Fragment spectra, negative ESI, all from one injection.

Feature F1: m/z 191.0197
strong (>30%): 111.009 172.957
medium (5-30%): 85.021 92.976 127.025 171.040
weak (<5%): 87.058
Composition C6H7O7-; not identified further. Elutes at 1100 s. CE 35.
Possible structures for C6H8O7 [M-H]- (probability): 30% Citric acid, O=C(O)CC(O)(CC(=O)O)C(=O)O; 11% Glucaro-1,4-lactone, O=C1OC(C(O)C(=O)O)C(O)C1O; 59% none of these
Peaks: m/z 111.009 C5H3O3- (loss of CH4O4)

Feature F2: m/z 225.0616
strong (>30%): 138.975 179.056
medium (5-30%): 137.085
Composition C7H13O8-; not identified further. Elutes at 1317 s. CE 35.
Peaks: m/z 179.056 C6H11O6- (loss of CH2O2)

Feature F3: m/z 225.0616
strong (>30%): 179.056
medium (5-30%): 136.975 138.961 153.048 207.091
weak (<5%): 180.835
Composition C7H13O8-; not identified further. Elutes at 1404 s. CE 35.
Peaks: m/z 179.056 C6H11O6- (loss of CH2O2)

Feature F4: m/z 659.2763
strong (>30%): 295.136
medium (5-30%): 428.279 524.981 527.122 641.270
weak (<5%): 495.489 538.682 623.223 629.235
Formula C34H42F2N2O9 ([M-H]-), rings plus double bonds: 14. No structure assigned. Elutes at 1622 s. CE 35.
Peaks: m/z 428.279 C26H38NO4-; m/z 641.270 C34H39F2N2O8- (loss of H2O)

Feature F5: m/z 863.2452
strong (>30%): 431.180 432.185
Likely formula C18H24O12 ([2M-H]-, ion C36H47O24-). Another ion of the same compound would help confirm this. Elutes at 1854 s. CE 35.
Peaks: m/z 431.180 C34H23-

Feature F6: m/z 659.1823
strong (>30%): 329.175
Tentative composition C28H35O18-. Elutes at 1911 s. CE 35.
Peaks: m/z 329.175 C20H25O4-

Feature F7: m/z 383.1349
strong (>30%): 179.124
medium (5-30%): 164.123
Ion C20H20FN4OS-; neutral C20H21FN4OS, RDBE 12; structure open. Elutes at 2700 s. CE 35.
Peaks: m/z 179.124 C12H16F-

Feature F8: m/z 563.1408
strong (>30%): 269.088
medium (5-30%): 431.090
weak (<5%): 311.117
Composition C26H27O14-; not identified further. Elutes at 3726 s. CE 35.
Peaks: m/z 269.088 C9H17O9-

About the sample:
Listed for the study as a whole: Petroselinum crispum, blank sample
MS platform: LTQ-FT (Thermo Fisher Scientific)
Run details: tissue: shoot; organism: Petroselinum crispum; treatment: greenhouse grown, 34S labeled
Dataset: LC-MS analysis of parsley
